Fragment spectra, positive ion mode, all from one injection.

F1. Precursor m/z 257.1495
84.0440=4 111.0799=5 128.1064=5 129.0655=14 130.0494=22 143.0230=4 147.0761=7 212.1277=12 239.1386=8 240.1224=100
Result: Ion C12H21N2O4+, likely [M+H]+ of C12H20N2O4; structure open. Likely class: Carboxylic acids and derivatives. Confidence 0.92. Eluted at 345 s.
Annotated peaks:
84.0440 = C4H6NO+ loss of C8H15NO3
111.0799 = C7H11O+ loss of C5H10N2O3
128.1064 = C7H14NO+ loss of C5H7NO3
129.0655 = C5H9N2O2+ loss of C7H12O2
130.0494 = C5H8NO3+ loss of C7H13NO
147.0761 = C5H11N2O3+ loss of C7H10O
212.1277 = C11H18NO3+ loss of CH3NO
239.1386 = C12H19N2O3+ loss of H2O
240.1224 = C12H18NO4+ loss of NH3

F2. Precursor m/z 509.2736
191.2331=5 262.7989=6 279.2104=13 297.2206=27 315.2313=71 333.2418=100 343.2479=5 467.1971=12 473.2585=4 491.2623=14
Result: Ion formula C27H41O9+; adduct and structure open. Likely class: Steroids and steroid derivatives. Confidence 0.99. Eluted at 459 s.
Annotated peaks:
279.2104 = C21H27+
297.2206 = C21H29O+
315.2313 = C21H31O2+ loss of C6H10O7
333.2418 = C21H33O3+ loss of C6H8O6
343.2479 = C19H35O5+ loss of C8H6O4
491.2623 = C27H39O8+ loss of H2O

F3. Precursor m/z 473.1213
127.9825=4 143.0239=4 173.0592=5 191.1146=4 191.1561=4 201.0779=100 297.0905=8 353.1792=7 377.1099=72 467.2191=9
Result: No confident match or formula. Eluted at 352 s.

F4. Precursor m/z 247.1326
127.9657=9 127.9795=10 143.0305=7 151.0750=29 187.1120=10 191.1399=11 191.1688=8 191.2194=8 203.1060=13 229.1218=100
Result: Ion formula C15H19O3+; adduct and structure open. Confidence 1.00. Eluted at 358 s.
Annotated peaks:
151.0750 = C9H11O2+ loss of C6H8O
187.1120 = C13H15O+ loss of C2H4O2
203.1060 = C13H15O2+ loss of C2H4O
229.1218 = C15H17O2+ loss of H2O

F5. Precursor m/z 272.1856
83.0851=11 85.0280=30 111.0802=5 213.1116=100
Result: Ion formula C14H26NO4+; adduct and structure open. Likely class: Fatty Acyls. Confidence 1.00. Eluted at 333 s.
Annotated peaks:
83.0851 = C6H11+ loss of C8H15NO4
85.0280 = C4H5O2+ loss of C10H21NO2
111.0802 = C7H11O+ loss of C7H15NO3
213.1116 = C11H17O4+ loss of C3H9N

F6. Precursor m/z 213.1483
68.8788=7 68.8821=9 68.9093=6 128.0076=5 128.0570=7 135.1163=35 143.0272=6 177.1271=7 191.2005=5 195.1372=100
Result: Ion C12H21O3+, likely [M+H]+ of C12H20O3; structure open. Confidence 0.90. Eluted at 440 s.
Annotated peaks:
135.1163 = C10H15+ loss of C2H6O3
177.1271 = C12H17O+ loss of 2 H2O
195.1372 = C12H19O2+ loss of H2O

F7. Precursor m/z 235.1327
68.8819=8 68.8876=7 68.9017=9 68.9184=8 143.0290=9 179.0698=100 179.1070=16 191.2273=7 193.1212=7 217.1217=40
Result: Ion formula C14H19O3+; adduct and structure open. Confidence 0.99. Eluted at 595 s.
Annotated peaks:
179.0698 = C10H11O3+ loss of C4H8
179.1070 = C11H15O2+ loss of C3H4O
193.1212 = C12H17O2+ loss of C2H2O
217.1217 = C14H17O2+ loss of H2O

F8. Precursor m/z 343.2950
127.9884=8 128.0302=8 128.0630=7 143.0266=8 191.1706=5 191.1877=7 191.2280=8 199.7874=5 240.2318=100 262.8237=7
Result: Ion formula C19H39N2O3+; adduct and structure open. Likely class: Carboxylic acids and derivatives. Confidence 0.91. Eluted at 550 s.
Annotated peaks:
240.2318 = C15H30NO+ loss of C4H9NO2

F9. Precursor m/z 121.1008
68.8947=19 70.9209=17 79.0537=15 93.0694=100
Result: Ion formula C9H13+; adduct and structure open. Confidence 1.00. Eluted at 408 s.
Possible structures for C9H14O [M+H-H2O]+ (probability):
5-prop-1-en-2-ylcyclohex-2-en-1-ol, C=C(C)C1CC=CC(O)C1: 0.06
2-methylocta-3,5,7-trien-2-ol, C=CC=CC=CC(C)(C)O: 0.05
other: 0.89
Annotated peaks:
79.0537 = C6H7+ loss of C3H6
93.0694 = C7H9+ loss of C2H4

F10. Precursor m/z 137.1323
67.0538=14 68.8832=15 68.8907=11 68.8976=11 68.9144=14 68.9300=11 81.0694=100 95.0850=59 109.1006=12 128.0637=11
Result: Ion formula C10H17+; adduct and structure open. Confidence 1.00. Eluted at 431 s.
Annotated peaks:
67.0538 = C5H7+ loss of C5H10
81.0694 = C6H9+ loss of C4H8
95.0850 = C7H11+ loss of C3H6
109.1006 = C8H13+ loss of C2H4

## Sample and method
Species: Homo sapiens
Instrument: LTQ Orbitrap
This injection: material: urine; time: 120 min; method: positive ionization, DDA, LTQ Orbitrap; treatment: bilberry (Vaccinium myrtillus) supplement
Dataset: FBMN Bilberry Blueberry Intervention Human Trial Urine
Keywords: Metabolomics, Clinical trial, Human Urine, High Resolution LC-MS
